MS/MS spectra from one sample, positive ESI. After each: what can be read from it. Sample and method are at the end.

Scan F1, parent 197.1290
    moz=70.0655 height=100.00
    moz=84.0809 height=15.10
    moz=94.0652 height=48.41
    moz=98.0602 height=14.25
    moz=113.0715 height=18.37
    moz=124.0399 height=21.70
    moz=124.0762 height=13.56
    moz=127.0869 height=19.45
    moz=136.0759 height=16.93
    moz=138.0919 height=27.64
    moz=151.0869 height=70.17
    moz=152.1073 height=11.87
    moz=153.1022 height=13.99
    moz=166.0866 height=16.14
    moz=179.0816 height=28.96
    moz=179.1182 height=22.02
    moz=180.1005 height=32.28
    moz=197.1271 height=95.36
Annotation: Unassigned. RT = 1.2 min

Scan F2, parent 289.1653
    moz=95.0854 height=14.60 ion=C7H11+ loss of C7H14O6
    moz=97.0649 height=20.51 ion=C6H9O+ loss of C8H16O5
    moz=99.0444 height=10.44 ion=C5H7O2+ loss of C9H18O4
    moz=101.0599 height=21.70 ion=C5H9O2+ loss of C9H16O4
    moz=109.0651 height=16.09 ion=C7H9O+ loss of C7H16O5
    moz=111.0443 height=14.95 ion=C6H7O2+ loss of C8H18O4
    moz=113.0601 height=17.47 ion=C6H9O2+ loss of C8H16O4
    moz=115.0754 height=10.71 ion=C6H11O2+ loss of C8H14O4
    moz=121.1016 height=11.22 ion=C9H13+ loss of C5H12O6
    moz=123.0805 height=20.20
    moz=127.0758 height=30.00 ion=C7H11O2+ loss of C7H14O4
    moz=139.1120 height=14.79 ion=C9H15O+ loss of C5H10O5
    moz=165.1021 height=9.39
    moz=167.1071 height=18.43 ion=C10H15O2+ loss of C4H10O4
    moz=169.0862 height=100.00 ion=C9H13O3+ loss of C5H12O3
    moz=209.1184 height=11.56 ion=C12H17O3+ loss of C2H8O3
    moz=227.1282 height=15.50 ion=C12H19O4+ loss of C2H6O2
    moz=237.1122 height=10.85 ion=C13H17O4+ loss of CH8O2
Annotation: The ion is C14H25O6+. RT = 2.8 min

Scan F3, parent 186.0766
    moz=69.0702 height=4.86 ion=C5H9+ loss of C3H3NO4
    moz=70.0656 height=35.84 ion=C4H8N+ loss of C4H4O4
    moz=72.0812 height=21.79 ion=C4H10N+ loss of C4H2O4
    moz=81.0702 height=8.80 ion=C6H9+ loss of C2H3NO4
    moz=83.0494 height=15.43 ion=C5H7O+ loss of C3H5NO3
    moz=86.0966 height=27.15 ion=C5H12N+ loss of C3O4
    moz=98.0603 height=20.13 ion=C5H8NO+ loss of C3H4O3
    moz=100.0759 height=4.89 ion=C5H10NO+ loss of C3H2O3
    moz=109.0651 height=43.36 ion=C7H9O+ loss of CH3NO3
    moz=111.0443 height=5.07 ion=C6H7O2+ loss of C2H5NO2
    moz=123.0805 height=12.62
    moz=126.0554 height=100.00 ion=C6H8NO2+ loss of C2H4O2
    moz=126.0915 height=7.88
    moz=140.1075 height=8.62
    moz=143.1182 height=14.61
    moz=168.1022 height=12.04
    moz=169.0862 height=5.77
Annotation: The ion is C8H12NO4+. RT = 1.8 min

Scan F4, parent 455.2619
    moz=70.0656 height=100.00 ion=C4H8N+
    moz=86.0603 height=34.99 ion=C4H8NO+
    moz=86.0966 height=14.42 ion=C5H12N+
    moz=115.0868 height=20.28 ion=C5H11N2O+
    moz=127.0866 height=11.37 ion=C6H11N2O+
    moz=131.0822 height=23.95 ion=C5H11N2O2+
    moz=143.0822 height=10.96 ion=C6H11N2O2+
    moz=155.0820 height=18.68 ion=C7H11N2O2+
    moz=171.0767 height=62.89 ion=C7H11N2O3+
    moz=183.0776 height=9.86 ion=C8H11N2O3+
    moz=183.1498 height=73.00 ion=C10H19N2O+
    moz=188.1038 height=9.37 ion=C7H14N3O3+
    moz=211.1447 height=33.76 ion=C11H19N2O2+
    moz=212.1035 height=10.34 ion=C9H14N3O3+
    moz=268.1294 height=18.31 ion=C12H18N3O4+ loss of C8H17N3O2
    moz=285.1580 height=10.47 ion=C14H23NO5+•
    moz=285.1932 height=16.77 ion=C13H25N4O3+ loss of C7H10N2O3
    moz=353.2182 height=22.81 ion=C17H29N4O4+ loss of C3H6N2O2
Annotation: C20H35N6O6+; most likely C20H34N6O6 as [M+H]+. No structure assigned. Likely class: Polypeptides. RT = 1.0 min

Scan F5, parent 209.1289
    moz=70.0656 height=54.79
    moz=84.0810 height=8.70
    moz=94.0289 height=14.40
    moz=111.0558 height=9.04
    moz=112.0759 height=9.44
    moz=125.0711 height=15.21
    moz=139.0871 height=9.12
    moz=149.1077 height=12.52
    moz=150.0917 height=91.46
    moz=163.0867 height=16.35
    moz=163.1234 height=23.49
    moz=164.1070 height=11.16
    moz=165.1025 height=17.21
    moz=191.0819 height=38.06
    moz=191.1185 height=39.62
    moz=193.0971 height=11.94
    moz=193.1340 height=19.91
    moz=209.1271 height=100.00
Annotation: Unassigned. RT = 1.8 min

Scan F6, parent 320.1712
    moz=70.0655 height=33.37
    moz=95.0858 height=11.41 ion=C7H11+
    moz=97.0650 height=100.00 ion=C6H9O+
    moz=99.0442 height=16.26 ion=C5H7O2+
    moz=101.0602 height=32.79 ion=C5H9O2+
    moz=109.0651 height=19.49 ion=C7H9O+
    moz=111.0443 height=16.44 ion=C6H7O2+
    moz=113.0601 height=30.62 ion=C6H9O2+
    moz=115.0759 height=41.70 ion=C6H11O2+
    moz=123.0807 height=20.15
    moz=125.0601 height=37.50 ion=C7H9O2+ loss of C7H17NO5
    moz=129.1026 height=11.68
    moz=137.0965 height=13.89 ion=C9H13O+ loss of C5H13NO6
    moz=143.0704 height=17.40 ion=C7H11O3+ loss of C7H15NO4
    moz=169.0864 height=11.43 ion=C9H13O3+ loss of C5H13NO4
    moz=169.1340 height=19.93
    moz=183.1018 height=13.27 ion=C10H15O3+ loss of C4H11NO4
    moz=320.1759 height=13.02
Annotation: The ion is C14H26NO7+. RT = 3.1 min

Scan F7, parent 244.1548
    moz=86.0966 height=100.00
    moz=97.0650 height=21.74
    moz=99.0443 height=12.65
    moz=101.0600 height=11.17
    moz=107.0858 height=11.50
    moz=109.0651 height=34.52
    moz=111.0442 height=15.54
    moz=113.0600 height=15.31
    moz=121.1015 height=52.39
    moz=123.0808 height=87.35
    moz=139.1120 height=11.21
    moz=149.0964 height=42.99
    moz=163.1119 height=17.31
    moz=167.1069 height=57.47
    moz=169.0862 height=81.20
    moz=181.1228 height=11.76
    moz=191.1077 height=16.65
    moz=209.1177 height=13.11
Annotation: No confident match or formula. RT = 2.9 min

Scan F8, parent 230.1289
    moz=55.9569 height=9.16
    moz=70.0655 height=28.74 ion=C4H8N+ loss of C9H8N2O
    moz=72.0811 height=15.25 ion=C4H10N+ loss of C9H6N2O
    moz=84.0810 height=16.75 ion=C5H10N+ loss of C8H6N2O
    moz=93.0703 height=11.22 ion=C7H9+ loss of C6H7N3O
    moz=97.0646 height=14.70 ion=C6H9O+ loss of C7H7N3
    moz=100.0759 height=17.11 ion=C5H10NO+ loss of C8H6N2
    moz=109.0648 height=15.50 ion=C7H9O+ loss of C6H7N3
    moz=120.0813 height=100.00 ion=C8H10N+ loss of C5H6N2O
    moz=122.0722 height=13.15 ion=C6H8N3+ loss of C7H8O
    moz=137.0714 height=20.36 ion=C7H9N2O+ loss of C6H7N
    moz=179.1073 height=13.51
    moz=187.0875 height=23.29 ion=C11H11N2O+ loss of C2H5N
    moz=189.1021 height=13.15 ion=C11H13N2O+ loss of C2H3N
    moz=203.1190 height=13.27 ion=C12H15N2O+ loss of HCN
    moz=208.9558 height=22.16
    moz=215.0813 height=20.21
    moz=215.1180 height=31.81
Annotation: Tentative composition C13H16N3O+. RT = 1.6 min.
Possible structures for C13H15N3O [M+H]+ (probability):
  3-oxo-3-(4-phenylpiperazin-1-yl)propanenitrile, N#CCC(=O)N1CCN(c2ccccc2)CC1: 0.12
  none of these: 0.88

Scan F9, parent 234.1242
    moz=70.0655 height=9.75 ion=C4H8N+ loss of C8H8N2O2
    moz=86.0966 height=6.61 ion=C5H12N+ loss of C7H4N2O2
    moz=97.0650 height=15.32 ion=C6H9O+ loss of C6H7N3O
    moz=111.0443 height=6.12 ion=C6H7O2+ loss of C6H9N3
    moz=111.0807 height=10.73 ion=C7H11O+ loss of C5H5N3O
    moz=115.0868 height=8.29 ion=C5H11N2O+ loss of C7H5NO
    moz=120.0810 height=20.69 ion=C8H10N+ loss of C4H6N2O2
    moz=137.0715 height=6.97 ion=C7H9N2O+ loss of C5H7NO
    moz=138.0790 height=8.33 ion=C7H10N2O+•
    moz=139.0762 height=5.07 ion=C8H11O2+ loss of C4H5N3
    moz=153.0915 height=7.95 ion=C9H13O2+ loss of C3H3N3
    moz=177.1028 height=12.38 ion=C10H13N2O+ loss of C2H3NO
    moz=189.1023 height=11.91 ion=C11H13N2O+ loss of CH3NO
    moz=199.0972 height=8.84
    moz=206.1288 height=10.05 ion=C11H16N3O+ loss of CO
    moz=215.1188 height=4.99
    moz=217.1340 height=9.40
    moz=234.1244 height=100.00 ion=precursor
Annotation: Tentative composition C12H16N3O2+. RT = 2.6 min

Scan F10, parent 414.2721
    moz=70.0656 height=68.16 ion=C4H8N+
    moz=72.0812 height=15.69 ion=C4H10N+
    moz=86.0602 height=54.20 ion=C4H8NO+
    moz=86.0967 height=100.00 ion=C5H12N+
    moz=115.0869 height=13.65 ion=C5H11N2O+
    moz=131.1185 height=10.22 ion=C6H15N2O+
    moz=141.0664 height=10.48 ion=C6H9N2O2+
    moz=143.0819 height=11.49 ion=C6H11N2O2+
    moz=143.1183 height=23.18 ion=C7H15N2O+
    moz=171.0767 height=98.29 ion=C7H11N2O3+
    moz=171.1134 height=11.23 ion=C8H15N2O2+
    moz=199.1449 height=34.13 ion=C10H19N2O2+
    moz=227.1389 height=25.56 ion=C11H19N2O3+ loss of C8H17N3O2
    moz=240.1345 height=9.86 ion=C11H18N3O3+ loss of C8H18N2O2
    moz=256.1660 height=23.94 ion=C12H22N3O3+ loss of C7H14N2O2
    moz=284.1608 height=65.97 ion=C13H22N3O4+ loss of C6H14N2O
    moz=301.1876 height=44.90 ion=C13H25N4O4+ loss of C6H11NO
    moz=369.2509 height=15.80 ion=C18H33N4O4+ loss of CH3NO
Annotation: C19H36N5O5+; most likely C19H35N5O5 as [M+H]+. No structure assigned. RT = 2.3 min

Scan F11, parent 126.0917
    moz=56.0500 height=10.99 ion=C3H6N+ loss of C4H6O
    moz=68.9826 height=22.77
    moz=70.0655 height=8.95 ion=C4H8N+ loss of C3H4O
    moz=72.0811 height=58.94 ion=C4H10N+ loss of C3H2O
    moz=81.0704 height=7.57 ion=C6H9+ loss of CH3NO
    moz=82.0140 height=17.35
    moz=82.0655 height=28.49 ion=C5H8N+ loss of C2H4O
    moz=84.0810 height=25.20 ion=C5H10N+ loss of C2H2O
    moz=86.0605 height=10.01 ion=C4H8NO+ loss of C3H4
    moz=86.0965 height=26.66
    moz=86.9559 height=8.74
    moz=86.9928 height=17.77
    moz=96.0450 height=8.48 ion=C5H6NO+ loss of C2H6
    moz=100.0246 height=23.24
    moz=100.0759 height=100.00 ion=C5H10NO+ loss of C2H2
    moz=105.0037 height=10.82
    moz=110.0088 height=10.42
    moz=110.0602 height=25.34 ion=C6H8NO+ loss of CH4
Annotation: The ion is C7H12NO+. RT = 1.0 min

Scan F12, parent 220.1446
    moz=70.0655 height=15.22 ion=C4H8N+ loss of C8H10N2O
    moz=80.0497 height=34.18 ion=C5H6N+ loss of C7H12N2O
    moz=97.0648 height=13.73 ion=C6H9O+ loss of C6H9N3
    moz=115.0758 height=10.39
    moz=121.1020 height=7.22 ion=C9H13+ loss of C3H5N3O
    moz=136.1127 height=27.56 ion=C9H14N+ loss of C3H4N2O
    moz=146.0973 height=7.51 ion=C10H12N+ loss of C2H6N2O
    moz=161.0718 height=7.72 ion=C9H9N2O+ loss of C3H9N
    moz=163.1233 height=46.90 ion=C10H15N2+ loss of C2H3NO
    moz=167.1069 height=9.86
    moz=174.1037 height=19.10 ion=C10H12N3+ loss of C2H6O
    moz=175.0877 height=8.55 ion=C10H11N2O+ loss of C2H7N
    moz=175.1223 height=11.77
    moz=191.1185 height=40.72 ion=C11H15N2O+ loss of CH3N
    moz=202.0997 height=12.56
    moz=202.1216 height=11.05
    moz=203.1181 height=14.03 ion=C12H15N2O+ loss of NH3
    moz=220.1461 height=100.00 ion=precursor
Annotation: Tentative composition C12H18N3O+. RT = 2.2 min

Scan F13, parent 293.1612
    moz=70.0655 height=10.75 ion=C4H8N+
    moz=84.0810 height=4.62 ion=C5H10N+
    moz=120.0811 height=100.00 ion=C8H10N+ loss of C6H11N3O3
    moz=121.0845 height=4.08
    moz=129.0662 height=8.16 ion=C5H9N2O2+ loss of C9H12N2O
    moz=145.0974 height=5.07 ion=C6H13N2O2+ loss of C8H8N2O
    moz=165.1026 height=13.70 ion=C9H13N2O+ loss of C5H8N2O2
    moz=177.1030 height=6.57 ion=C10H13N2O+ loss of C4H8N2O2
    moz=205.0973 height=4.08 ion=C11H13N2O2+ loss of C3H8N2O
    moz=293.1607 height=5.10 ion=precursor
Annotation: C14H21N4O3+; most likely C14H20N4O3 as [M+H]+. No structure assigned. RT = 0.8 min

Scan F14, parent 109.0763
    moz=67.0295 height=11.38 ion=C3H3N2+ loss of C3H6
    moz=68.9825 height=3.80
    moz=79.0546 height=2.94
    moz=80.0500 height=3.24 ion=C5H6N+ loss of CH3N
    moz=81.0701 height=6.22
    moz=82.0654 height=67.53 ion=C5H8N+ loss of HCN
    moz=87.0042 height=4.22
    moz=109.0763 height=100.00 ion=precursor
Annotation: C6H9N2+; most likely C6H8N2 as [M+H]+. No structure assigned. RT = 0.6 min.
Possible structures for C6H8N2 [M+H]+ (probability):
  Adiponitrile, N#CCCCCC#N: 0.12
  none of these: 0.88

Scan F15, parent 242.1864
    moz=70.0654 height=8.88 ion=C4H8N+ loss of C8H16N2O2
    moz=72.0811 height=20.92 ion=C4H10N+ loss of C8H14N2O2
    moz=86.0966 height=29.00 ion=C5H12N+ loss of C7H12N2O2
    moz=98.0601 height=13.78 ion=C5H8NO+ loss of C7H16N2O
    moz=115.0868 height=6.40 ion=C5H11N2O+ loss of C7H13NO
    moz=126.0553 height=9.94 ion=C6H8NO2+ loss of C6H16N2
    moz=129.1026 height=100.00 ion=C6H13N2O+ loss of C6H11NO
    moz=197.1297 height=10.47 ion=C10H17N2O2+ loss of C2H7N
Annotation: The ion is C12H24N3O2+. RT = 1.7 min

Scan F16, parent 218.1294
    moz=70.0656 height=9.83 ion=C4H8N+ loss of C8H8N2O
    moz=72.0811 height=9.89 ion=C4H10N+ loss of C8H6N2O
    moz=86.0970 height=4.25 ion=C5H12N+ loss of C7H4N2O
    moz=97.0649 height=3.45 ion=C6H9O+ loss of C6H7N3
    moz=98.0604 height=3.49 ion=C5H8NO+ loss of C7H8N2
    moz=115.0395 height=5.56
    moz=118.0863 height=4.67
    moz=121.0761 height=3.93 ion=C7H9N2+ loss of C5H7NO
    moz=123.0810 height=3.16
    moz=129.1028 height=3.82 ion=C6H13N2O+ loss of C6H3N
    moz=140.0710 height=3.11
    moz=154.0866 height=4.61
    moz=159.0922 height=5.45 ion=C10H11N2+ loss of C2H5NO
    moz=173.1077 height=6.92 ion=C11H13N2+ loss of CH3NO
    moz=187.0883 height=4.05
    moz=190.1347 height=3.79 ion=C11H16N3+ loss of CO
    moz=201.1026 height=13.34 ion=C12H13N2O+ loss of NH3
    moz=218.1295 height=100.00 ion=precursor
Annotation: Tentative composition C12H16N3O+. RT = 0.8 min

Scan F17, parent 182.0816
    moz=68.0499 height=7.48 ion=C4H6N+ loss of C5H6O3
    moz=72.0811 height=6.00
    moz=81.0701 height=9.66 ion=C6H9+ loss of C3H3NO3
    moz=84.0811 height=7.34 ion=C5H10N+ loss of C4H2O3
    moz=93.0700 height=5.98 ion=C7H9+ loss of C2H3NO3
    moz=94.0289 height=8.75 ion=C5H4NO+ loss of C4H8O2
    moz=95.0857 height=8.56 ion=C7H11+ loss of C2HNO3
    moz=99.0805 height=8.20 ion=C6H11O+ loss of C3HNO2
    moz=113.9640 height=32.18
    moz=121.1015 height=22.81
    moz=123.0807 height=74.90
    moz=136.0762 height=100.00 ion=C8H10NO+ loss of CH2O2
    moz=137.0965 height=8.15
    moz=141.9589 height=9.70
    moz=154.1238 height=9.89
    moz=164.0709 height=83.79 ion=C9H10NO2+ loss of H2O
    moz=164.1073 height=14.43
    moz=165.1030 height=6.07
Annotation: C9H12NO3+; most likely C9H11NO3 as [M+H]+. No structure assigned. RT = 2.5 min

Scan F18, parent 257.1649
    moz=68.0500 height=8.59 ion=C4H6N+ loss of C12H15NO
    moz=70.0655 height=35.30 ion=C4H8N+ loss of C12H13NO
    moz=91.0543 height=7.97 ion=C7H7+ loss of C9H14N2O
    moz=97.0651 height=5.36 ion=C6H9O+ loss of C10H12N2
    moz=113.0599 height=4.20
    moz=119.0496 height=16.58 ion=C8H7O+ loss of C8H14N2
    moz=123.0807 height=5.25
    moz=132.0815 height=7.89 ion=C9H10N+ loss of C7H11NO
    moz=143.0861 height=4.22 ion=C11H11+ loss of C5H10N2O
    moz=143.1183 height=5.10 ion=C7H15N2O+ loss of C9H6
    moz=159.1046 height=4.14
    moz=160.1124 height=100.00 ion=C11H14N+ loss of C5H7NO
    moz=161.1157 height=6.28
    moz=188.1079 height=9.77 ion=C12H14NO+ loss of C4H7N
    moz=257.1624 height=15.21
Annotation: The ion is C16H21N2O+. RT = 3.1 min

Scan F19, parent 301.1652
    moz=57.0341 height=7.79 ion=C3H5O+
    moz=74.0968 height=8.00
    moz=95.0857 height=19.80 ion=C7H11+
    moz=97.0650 height=58.89 ion=C6H9O+
    moz=99.0443 height=100.00 ion=C5H7O2+
    moz=101.0600 height=22.07 ion=C5H9O2+
    moz=109.0654 height=26.10 ion=C7H9O+ loss of C8H16O5
    moz=109.1015 height=15.54 ion=C8H13+ loss of C7H12O6
    moz=115.0755 height=23.16 ion=C6H11O2+ loss of C9H14O4
    moz=119.0856 height=7.40 ion=C9H11+ loss of C6H14O6
    moz=121.1019 height=9.35 ion=C9H13+ loss of C6H12O6
    moz=123.0804 height=36.43
    moz=125.0600 height=10.41 ion=C7H9O2+ loss of C8H16O4
    moz=137.0963 height=19.07 ion=C9H13O+ loss of C6H12O5
    moz=157.0858 height=9.31 ion=C8H13O3+ loss of C7H12O3
    moz=165.0914 height=11.26 ion=C10H13O2+ loss of C5H12O4
    moz=169.0859 height=24.65 ion=C9H13O3+ loss of C6H12O3
    moz=179.1077 height=8.63 ion=C11H15O2+ loss of C4H10O4
Annotation: The ion is C15H25O6+. RT = 3.7 min

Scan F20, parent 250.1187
    moz=70.0655 height=13.45 ion=C4H8N+ loss of C8H8N2O3
    moz=86.0602 height=3.92 ion=C4H8NO+ loss of C8H8N2O2
    moz=113.0711 height=4.17 ion=C5H9N2O+ loss of C7H7NO2
    moz=127.0870 height=5.55 ion=C6H11N2O+ loss of C6H5NO2
    moz=139.0869 height=6.32 ion=C7H11N2O+ loss of C5H5NO2
    moz=163.0876 height=4.35 ion=C9H11N2O+ loss of C3H5NO2
    moz=165.1021 height=5.15 ion=C9H13N2O+ loss of C3H3NO2
    moz=169.0864 height=9.16 ion=C9H13O3+ loss of C3H3N3
    moz=177.1028 height=4.86 ion=C10H13N2O+ loss of C2H3NO2
    moz=180.1127 height=4.62 ion=C9H14N3O+ loss of C3H2O2
    moz=181.0975 height=6.21 ion=C9H13N2O2+ loss of C3H3NO
    moz=204.1142 height=4.53 ion=C11H14N3O+ loss of CH2O2
    moz=205.0980 height=7.78 ion=C11H13N2O2+ loss of CH3NO
    moz=222.1242 height=58.84 ion=C11H16N3O2+ loss of CO
    moz=232.1089 height=6.06 ion=C12H14N3O2+ loss of H2O
    moz=232.1312 height=4.19
    moz=233.0932 height=4.71 ion=C12H13N2O3+ loss of NH3
    moz=250.1189 height=100.00 ion=precursor
Annotation: The ion is C12H16N3O3+. RT = 1.3 min

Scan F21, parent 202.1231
    moz=73.9100 height=1.51
    moz=81.0701 height=1.56 ion=C6H9+ loss of C7H7NO
    moz=91.0545 height=6.06 ion=C7H7+ loss of C6H9NO
    moz=95.0853 height=2.05 ion=C7H11+ loss of C6H5NO
    moz=105.0700 height=5.76 ion=C8H9+ loss of C5H7NO
    moz=110.0601 height=1.59 ion=C6H8NO+ loss of C7H8
    moz=111.0680 height=1.46
    moz=123.0808 height=2.37
    moz=123.1170 height=6.68
    moz=124.0762 height=14.00 ion=C7H10NO+ loss of C6H6
    moz=128.1435 height=1.47
    moz=143.0858 height=2.36 ion=C11H11+ loss of C2H5NO
    moz=145.1010 height=1.61 ion=C11H13+ loss of C2H3NO
    moz=160.0750 height=1.53
    moz=167.1430 height=4.25
    moz=174.1279 height=2.14 ion=C12H16N+ loss of CO
    moz=184.2062 height=2.91
    moz=202.1230 height=100.00 ion=precursor
Annotation: The ion is C13H16NO+. RT = 3.9 min

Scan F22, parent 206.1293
    moz=70.0656 height=24.80 ion=C4H8N+ loss of C7H8N2O
    moz=84.0810 height=5.29 ion=C5H10N+ loss of C6H6N2O
    moz=110.0685 height=4.68
    moz=120.0816 height=4.84 ion=C8H10N+ loss of C3H6N2O
    moz=122.0972 height=6.52 ion=C8H12N+ loss of C3H4N2O
    moz=133.0766 height=4.16 ion=C8H9N2+ loss of C3H7NO
    moz=161.0715 height=7.09 ion=C9H9N2O+ loss of C2H7N
    moz=161.1081 height=13.46 ion=C10H13N2+ loss of CH3NO
    moz=177.1036 height=4.99 ion=C10H13N2O+ loss of CH3N
    moz=178.1344 height=7.07 ion=C10H16N3+ loss of CO
    moz=179.1557 height=5.98
    moz=187.0879 height=5.87
    moz=188.0828 height=7.20
    moz=188.1072 height=6.33
    moz=189.0667 height=5.67
    moz=189.1025 height=32.40 ion=C11H13N2O+ loss of NH3
    moz=190.1229 height=7.23
    moz=206.1301 height=100.00 ion=precursor
Annotation: Tentative composition C11H16N3O+. RT = 0.9 min

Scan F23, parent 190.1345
    moz=70.0654 height=2.64 ion=C4H8N+ loss of C7H8N2
    moz=81.0450 height=2.17 ion=C4H5N2+ loss of C7H11N
    moz=95.0606 height=3.55 ion=C5H7N2+ loss of C6H9N
    moz=108.0809 height=4.65 ion=C7H10N+ loss of C4H6N2
    moz=109.0763 height=7.43 ion=C6H9N2+ loss of C5H7N
    moz=120.0812 height=22.36 ion=C8H10N+ loss of C3H6N2
    moz=123.0920 height=8.54
    moz=127.0758 height=2.65
    moz=129.0916 height=1.86
    moz=134.0969 height=15.17 ion=C9H12N+ loss of C2H4N2
    moz=155.0706 height=2.67
    moz=162.0910 height=2.67
    moz=163.0875 height=4.03
    moz=163.1237 height=2.02 ion=C10H15N2+ loss of HCN
    moz=172.0754 height=1.83
    moz=173.0709 height=1.91
    moz=173.1081 height=2.08 ion=C11H13N2+ loss of NH3
    moz=190.1344 height=100.00 ion=precursor
Annotation: The ion is C11H16N3+. RT = 2.2 min

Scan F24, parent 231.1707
    moz=55.0547 height=6.78 ion=C4H7+ loss of C7H16N2O3
    moz=59.0496 height=6.24
    moz=72.0812 height=100.00 ion=C4H10N+ loss of C7H13NO3
    moz=73.0847 height=4.01
    moz=86.0967 height=97.31 ion=C5H12N+ loss of C6H11NO3
    moz=97.0649 height=5.68
    moz=101.0598 height=8.60
    moz=118.0863 height=4.23
    moz=121.1017 height=9.06
    moz=123.0809 height=23.25
    moz=132.1024 height=6.56 ion=C6H14NO2+ loss of C5H9NO
    moz=214.1345 height=6.02
Annotation: Level 3: C11H22N2O3 | [M+H]+ | ValylIsoleucine or isomer | CCC(C)C(NC(=O)C(N)C(C)C)C(=O)O. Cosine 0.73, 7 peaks. RT = 2.5 min

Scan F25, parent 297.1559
    moz=70.0656 height=100.00 ion=C4H8N+
    moz=72.0812 height=14.94 ion=C4H10N+
    moz=84.0809 height=4.62 ion=C5H10N+
    moz=86.0602 height=4.38 ion=C4H8NO+
    moz=115.0870 height=14.18 ion=C5H11N2O+ loss of C8H10N2O3
    moz=127.0868 height=9.45 ion=C6H11N2O+ loss of C7H10N2O3
    moz=129.1027 height=31.76 ion=C6H13N2O+ loss of C7H8N2O3
    moz=140.0710 height=4.42 ion=C7H10NO2+ loss of C6H11N3O2
    moz=141.1030 height=8.80 ion=C7H13N2O+ loss of C6H8N2O3
    moz=155.0816 height=4.25 ion=C7H11N2O2+ loss of C6H10N2O2
    moz=167.0822 height=5.98 ion=C8H11N2O2+ loss of C5H10N2O2
    moz=169.0974 height=8.59 ion=C8H13N2O2+ loss of C5H8N2O2
    moz=186.1238 height=7.43 ion=C8H16N3O2+ loss of C5H5NO2
    moz=209.0930 height=21.11 ion=C10H13N2O3+ loss of C3H8N2O
Annotation: C13H21N4O4+; most likely C13H20N4O4 as [M+H]+. No structure assigned. RT = 0.7 min

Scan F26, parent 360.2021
    moz=85.0286 height=14.38 ion=C4H5O2+
    moz=95.0857 height=18.19 ion=C7H11+
    moz=97.0649 height=34.03 ion=C6H9O+
    moz=99.0442 height=53.08 ion=C5H7O2+
    moz=101.0598 height=16.10 ion=C5H9O2+
    moz=105.0338 height=26.15 ion=C7H5O+
    moz=107.0856 height=9.33 ion=C8H11+
    moz=109.0651 height=13.84 ion=C7H9O+
    moz=113.0601 height=11.04 ion=C6H9O2+
    moz=115.0759 height=15.53 ion=C6H11O2+
    moz=121.1018 height=12.18 ion=C9H13+
    moz=123.0807 height=30.83
    moz=125.0602 height=9.39 ion=C7H9O2+
    moz=137.0964 height=11.65 ion=C9H13O+
    moz=139.0757 height=17.94 ion=C8H11O2+
    moz=163.0757 height=100.00 ion=C10H11O2+ loss of C7H19NO5
    moz=165.0908 height=10.39 ion=C10H13O2+ loss of C7H17NO5
    moz=169.0860 height=16.86 ion=C9H13O3+ loss of C8H17NO4
Annotation: Level 4: C17H30NO7+. RT = 3.4 min

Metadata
Source: Homo sapiens
Mass spectrometer: Q Exactive
This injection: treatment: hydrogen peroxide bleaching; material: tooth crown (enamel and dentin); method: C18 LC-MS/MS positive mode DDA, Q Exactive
Data set: phase 3 300 human teeth samples
